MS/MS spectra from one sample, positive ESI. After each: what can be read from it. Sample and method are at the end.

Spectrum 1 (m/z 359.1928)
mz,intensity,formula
86.0602,369,C4H8NO+
86.0965,105,C5H12N+
116.0706,56,C5H10NO2+
143.1179,146,C7H15N2O+
173.0922,74,C7H13N2O3+
189.0870,999,C7H13N2O4+
Interpretation: Likely formula C15H26N4O6 ([M+H]+, ion C15H27N4O6+). Likely class: Carboxylic acids and derivatives. Observed at 45 s.
Structure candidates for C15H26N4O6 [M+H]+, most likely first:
- CC(C)CC(NC(=O)CN)C(=O)N1CC(O)CC1C(=O)NCC(=O)O (in silico), p=0.10
- CCC(C)C(NC(=O)CN)C(=O)N1CC(O)CC1C(=O)NCC(=O)O (in silico), p=0.04
- other, p=0.86

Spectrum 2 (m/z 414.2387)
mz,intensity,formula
115.0868,35,
127.0866,681,C6H11N2O+
129.1022,31,
141.1022,126,C7H13N2O+
143.1179,394,C7H15N2O+
155.0815,767,C7H11N2O2+
161.0922,32,
167.0815,47,C8H11N2O2+
169.0972,163,C8H13N2O2+
171.1129,128,C8H15N2O2+
175.1077,146,C7H15N2O3+
187.1077,755,C8H15N2O3+
212.1033,36,
226.1188,130,C10H16N3O3+
227.1028,62,C10H15N2O4+
228.1345,32,
244.1292,999,C10H18N3O4+
244.1642,37,
254.1497,53,C12H20N3O3+
258.1447,311,C11H20N3O4+
297.1919,66,
311.1709,391,
315.1658,83,
325.1871,71,
339.1664,77,
353.1822,112,
396.2262,86,
414.2350,244,C23H32N3O4+ (precursor)
Interpretation: Level 4: C23H32N3O4+. Observed at 46 s.

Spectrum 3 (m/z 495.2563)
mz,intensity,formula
127.0866,999,C6H11N2O+
155.0816,704,C7H11N2O2+
187.1078,453,C8H15N2O3+
212.1031,76,C9H14N3O3+
234.1238,110,C12H16N3O2+
244.1292,94,C10H18N3O4+
252.1342,126,C12H18N3O3+
309.1554,246,C14H21N4O4+
341.1822,265,C15H25N4O5+
438.2346,84,C20H32N5O6+ loss of C2H3NO
477.2460,54,C22H33N6O6+ loss of H2O
495.2565,455,C22H35N6O7+ (precursor)
Interpretation: Likely formula C22H34N6O7 ([M+H]+, ion C22H35N6O7+). Likely class: Polypeptides. Observed at 46 s.
Structure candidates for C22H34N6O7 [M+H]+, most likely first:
- CC(NC(=O)C1CCCN1C(=O)CNC(=O)C1CCCN1C(=O)C1CCCN1C(=O)CN)C(=O)O (in silico), p=0.20
- other, p=0.80

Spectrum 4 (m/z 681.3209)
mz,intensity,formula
86.0601,223,C4H8NO+
127.0866,999,C6H11N2O+
132.0657,46,C5H10NO3+
142.0502,82,C6H8NO3+
143.0816,74,C6H11N2O2+
155.0816,550,C7H11N2O2+
167.0818,63,C8H11N2O2+
171.0764,382,C7H11N2O3+
211.1085,100,C10H15N2O3+
222.1233,46,C11H16N3O2+
250.1190,167,C12H16N3O3+
260.1242,520,C10H18N3O5+
268.1286,174,C12H18N3O4+
286.1400,48,C12H20N3O5+
297.1559,64,C13H21N4O4+
325.1508,142,
357.1771,879,
414.1975,46,
422.2034,153,
527.2462,167,C22H35N6O9+
624.2990,70,C27H42N7O10+ loss of C2H3NO
681.3207,940,C29H45N8O11+ (precursor)
Interpretation: Likely formula C29H44N8O11 ([M+H]+, ion C29H45N8O11+). Observed at 48 s.
Structure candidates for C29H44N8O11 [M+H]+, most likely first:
- CC(NC(=O)CNC(=O)C1CC(O)CN1C(=O)C1CCCN1C(=O)CNC(=O)C1CC(O)CN1C(=O)C1CCCN1C(=O)CN)C(=O)O (in silico), p=0.16
- other, p=0.84

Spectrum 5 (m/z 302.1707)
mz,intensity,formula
86.0601,150,C4H8NO+
86.0965,194,C5H12N+
132.0655,999,C5H10NO3+
143.1179,391,C7H15N2O+
171.1128,64,C8H15N2O2+
Interpretation: Likely formula C13H23N3O5 ([M+H]+, ion C13H24N3O5+). Likely class: Carboxylic acids and derivatives. Observed at 49 s.
Structure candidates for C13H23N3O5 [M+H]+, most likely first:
- CC(C)CC(NC(=O)CN)C(=O)N1CC(O)CC1C(=O)O, p=0.27
- CCC(C)C(NC(=O)CN)C(=O)N1CC(O)CC1C(=O)O (in silico), p=0.06
- other, p=0.67

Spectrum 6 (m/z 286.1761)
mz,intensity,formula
86.0965,141,C5H12N+
173.0921,999,C7H13N2O3+
183.1491,80,C10H19N2O+
211.1441,73,C11H19N2O2+ loss of C2H5NO2
286.1758,147,C13H24N3O4+ (precursor)
Interpretation: Likely formula C13H23N3O4 ([M+H]+, ion C13H24N3O4+). Likely class: Carboxylic acids and derivatives. Observed at 49 s.
Structure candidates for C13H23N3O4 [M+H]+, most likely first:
- Leu-Pro-Gly, CC(C)CC(N)C(=O)N1CCCC1C(=O)NCC(=O)O, p=0.30
- Ile-Pro-Gly, CCC(C)C(N)C(=O)N1CCCC1C(=O)NCC(=O)O, p=0.25
- other, p=0.45

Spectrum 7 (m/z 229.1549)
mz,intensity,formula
86.0965,604,C5H12N+
116.0706,999,C5H10NO2+
140.0706,59,C7H10NO2+ loss of C4H11NO
229.1548,329,C11H21N2O3+ (precursor)
Interpretation: Likely formula C11H20N2O3 ([M+H]+, ion C11H21N2O3+). Likely class: Carboxylic acids and derivatives. Observed at 50 s.
Structure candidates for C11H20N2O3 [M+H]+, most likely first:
- H-Ile-Pro-OH, CCC(C)C(N)C(=O)N1CCCC1C(=O)O, p=0.18
- Leucylproline, CC(C)CC(N)C(=O)N1CCCC1C(=O)O, p=0.14
- other, p=0.68

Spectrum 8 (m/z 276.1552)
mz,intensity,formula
86.0965,999,C5H12N+
89.0710,39,
117.0659,432,C4H9N2O2+
132.1019,896,C6H14NO2+
143.1179,391,C7H15N2O+
145.0608,522,C5H9N2O3+
171.1129,49,C8H15N2O2+
189.1234,610,C8H17N2O3+ loss of C3H5NO2
231.1335,41,C10H19N2O4+ loss of CH3NO
276.1545,57,C11H22N3O5+ (precursor)
Interpretation: Likely formula C11H21N3O5 ([M+H]+, ion C11H22N3O5+). Observed at 50 s.
Structure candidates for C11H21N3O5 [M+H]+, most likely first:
- Ser-Gly-Leu, CC(C)CC(NC(=O)CNC(=O)C(N)CO)C(=O)O, p=0.45
- Ser-Gly-Ile, CCC(C)C(NC(=O)CNC(=O)C(N)CO)C(=O)O, p=0.05
- other, p=0.50

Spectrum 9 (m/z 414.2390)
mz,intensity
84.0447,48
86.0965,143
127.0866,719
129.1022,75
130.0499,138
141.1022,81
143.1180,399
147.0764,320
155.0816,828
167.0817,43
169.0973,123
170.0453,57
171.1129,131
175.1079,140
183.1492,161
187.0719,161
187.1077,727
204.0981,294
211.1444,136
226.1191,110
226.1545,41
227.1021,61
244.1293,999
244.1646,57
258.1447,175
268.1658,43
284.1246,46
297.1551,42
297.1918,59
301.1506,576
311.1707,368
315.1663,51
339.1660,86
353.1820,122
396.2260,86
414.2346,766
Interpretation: Unassigned. Observed at 51 s.

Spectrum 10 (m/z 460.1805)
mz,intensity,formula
86.0967,13,C5H12N+
143.1178,8,C7H15N2O+
155.0816,7,C7H11N2O2+
185.0922,7,C8H13N2O3+
189.0865,10,C7H13N2O4+
195.0738,8,C7H12N2NaO3+
205.0589,6,C8H10N2NaO3+
209.0533,9,C7H10N2NaO4+
217.0941,7,
242.1132,12,C10H16N3O4+
288.0949,17,
292.1264,41,
306.1057,124,
349.1472,6,
357.1531,30,C16H22N4NaO4+
380.1125,7,
385.1489,25,C17H22N4NaO5+ loss of C2H5NO2
403.1589,151,C17H24N4NaO6+ loss of C2H3NO
460.1803,999,C19H27N5NaO7+ (precursor)
Interpretation: Likely formula C19H27N5O7 ([M+Na]+, ion C19H27N5NaO7+). Another ion of the same compound would help confirm this. Observed at 51 s.

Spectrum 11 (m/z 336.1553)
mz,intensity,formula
86.0602,511,C4H8NO+
120.0808,604,C8H10N+
132.0655,687,C5H10NO3+
177.1023,268,C10H13N2O+
189.0870,999,C7H13N2O4+
205.0973,31,
233.1286,66,C13H17N2O2+
261.1232,74,C14H17N2O3+ loss of C2H5NO2
336.1549,106,C16H22N3O5+ (precursor)
Interpretation: Likely formula C16H21N3O5 ([M+H]+, ion C16H22N3O5+). Observed at 51 s.
Structure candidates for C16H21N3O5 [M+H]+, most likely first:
- NC(Cc1ccccc1)C(=O)NCC(=O)N1CC(O)CC1C(=O)O (in silico), p=0.21
- other, p=0.79

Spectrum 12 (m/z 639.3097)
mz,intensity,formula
86.0600,158,C4H8NO+
120.0813,32,
127.0866,999,C6H11N2O+
132.0654,277,C5H10NO3+
141.1024,122,C7H13N2O+
155.0816,463,C7H11N2O2+
169.0971,221,C8H13N2O2+
171.0765,171,C7H11N2O3+
177.1027,50,C10H13N2O+
189.0875,93,
226.1196,61,C10H16N3O3+
250.1185,117,C12H16N3O3+
268.1293,148,C12H18N3O4+
315.1668,291,
325.1515,74,
339.1665,71,
396.1885,31,
485.2354,249,C20H33N6O8+
493.2406,114,C22H33N6O7+
541.2246,32,
550.2629,30,
582.2908,64,
639.3100,758,C27H43N8O10+ (precursor)
Interpretation: Likely formula C27H42N8O10 ([M+H]+, ion C27H43N8O10+). Observed at 51 s.
Structure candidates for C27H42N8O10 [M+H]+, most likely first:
- CC(NC(=O)CNC(=O)C(C)NC(=O)C1CCCN1C(=O)CNC(=O)C1CC(O)CN1C(=O)C1CCCN1C(=O)CN)C(=O)O (in silico), p=0.15
- other, p=0.85

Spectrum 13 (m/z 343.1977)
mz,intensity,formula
86.0965,288,C5H12N+
127.0866,951,C6H11N2O+
155.0815,999,C7H11N2O2+
173.0922,62,C7H13N2O3+
183.1492,63,C10H19N2O+
187.1077,161,C8H15N2O3+
189.1233,52,C8H17N2O3+
215.1391,32,
226.1189,39,
240.1707,119,C12H22N3O2+
244.1296,41,C10H18N3O4+ loss of C5H9NO
268.1654,149,C13H22N3O3+ loss of C2H5NO2
286.1752,49,C13H24N3O4+ loss of C2H3NO
343.1980,97,C15H27N4O5+ (precursor)
Interpretation: Likely formula C15H26N4O5 ([M+H]+, ion C15H27N4O5+). Likely class: Polypeptides. Observed at 52 s.
Structure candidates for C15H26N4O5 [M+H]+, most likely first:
- CC(C)CC(NC(=O)C1CCCN1C(=O)CN)C(=O)NCC(=O)O (in silico), p=0.11
- other, p=0.89

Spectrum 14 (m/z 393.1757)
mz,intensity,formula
86.0602,396,C4H8NO+
120.0808,161,C8H10N+
177.1024,145,C10H13N2O+
189.0870,999,C7H13N2O4+
Interpretation: Likely formula C18H24N4O6 ([M+H]+, ion C18H25N4O6+). Observed at 52 s.
Structure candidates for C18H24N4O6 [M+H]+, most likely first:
- NC(Cc1ccccc1)C(=O)NCC(=O)N1CC(O)CC1C(=O)NCC(=O)O (in silico), p=0.19
- NCC(=O)NC(Cc1ccccc1)C(=O)N1CC(O)CC1C(=O)NCC(=O)O (in silico), p=0.03
- other, p=0.78

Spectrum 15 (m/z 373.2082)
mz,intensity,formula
86.0602,558,C4H8NO+
86.0965,399,C5H12N+
114.0548,37,
127.0866,115,C6H11N2O+
132.0655,159,C5H10NO3+
143.0816,120,C6H11N2O2+
147.0765,63,C5H11N2O3+
155.0815,110,C7H11N2O2+
171.0765,276,C7H11N2O3+
199.1441,91,C10H19N2O2+
203.1026,402,C8H15N2O4+
215.1390,58,C10H19N2O3+
227.1392,121,C11H19N2O3+
242.1135,63,C10H16N3O4+
260.1241,999,C10H18N3O5+
373.2083,313,C16H29N4O6+ (precursor)
Interpretation: Likely formula C16H28N4O6 ([M+H]+, ion C16H29N4O6+). Observed at 53 s.
Structure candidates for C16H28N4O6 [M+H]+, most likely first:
- CCC(C)C(N)C(=O)NCC(=O)N1CCCC1C(=O)NC(CO)C(=O)O (in silico), p=0.08
- CC(C)CC(N)C(=O)NCC(=O)N1CCCC1C(=O)NC(CO)C(=O)O (in silico), p=0.08
- other, p=0.84

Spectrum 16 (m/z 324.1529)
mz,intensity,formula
98.0212,16,
154.0476,294,C5H9NNaO3+
211.1055,457,C8H16N2NaO3+
227.0997,22,C8H16N2NaO4+ loss of C5H7NO
324.1532,999,C13H23N3NaO5+ (precursor)
Interpretation: Likely formula C13H23N3O5 ([M+Na]+, ion C13H23N3NaO5+). Likely class: Carboxylic acids and derivatives. Observed at 53 s.
Structure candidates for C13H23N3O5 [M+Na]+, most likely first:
- CC(C)CC(NC(=O)CN)C(=O)N1CC(O)CC1C(=O)O, p=0.14
- CCC(C)C(NC(=O)CN)C(=O)N1CC(O)CC1C(=O)O (in silico), p=0.05
- other, p=0.81

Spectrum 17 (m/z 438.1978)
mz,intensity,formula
98.0600,31,
169.0609,96,C7H9N2O3+
173.0922,999,C7H13N2O3+
183.0765,289,C8H11N2O3+
238.1189,96,C11H16N3O3+
266.1135,945,C12H16N3O4+
270.1447,954,C12H20N3O4+
335.1713,192,C16H23N4O4+
358.1297,44,
363.1661,78,C17H23N4O5+ loss of C2H5NO2
420.1876,33,
438.1953,82,C19H28N5O7+ (precursor)
Interpretation: Likely formula C19H27N5O7 ([M+H]+, ion C19H28N5O7+). Likely class: Polypeptides. Observed at 54 s.
Structure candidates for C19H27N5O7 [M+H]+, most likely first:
- O=C(O)CNC(=O)C1CCCN1C(=O)C1CCCN1C(=O)CNC(=O)C1CCC(=O)N1 (in silico), p=0.19
- other, p=0.81

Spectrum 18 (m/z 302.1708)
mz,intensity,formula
86.0602,159,C4H8NO+
86.0965,245,C5H12N+
116.0707,42,C5H10NO2+
132.0655,999,C5H10NO3+
143.1179,398,C7H15N2O+
171.1129,65,C8H15N2O2+
185.1649,39,
Interpretation: Likely formula C13H23N3O5 ([M+H]+, ion C13H24N3O5+). Likely class: Carboxylic acids and derivatives. Observed at 54 s.
Structure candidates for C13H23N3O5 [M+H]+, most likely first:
- CC(C)CC(NC(=O)CN)C(=O)N1CC(O)CC1C(=O)O, p=0.27
- CCC(C)C(NC(=O)CN)C(=O)N1CC(O)CC1C(=O)O (in silico), p=0.06
- other, p=0.67

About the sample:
Source: Pseudomonas sp. 1606
Instrument: Q Exactive
Preparation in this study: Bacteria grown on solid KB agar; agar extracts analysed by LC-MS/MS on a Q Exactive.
Time: 48 h
Project: Pseud Bac interaction
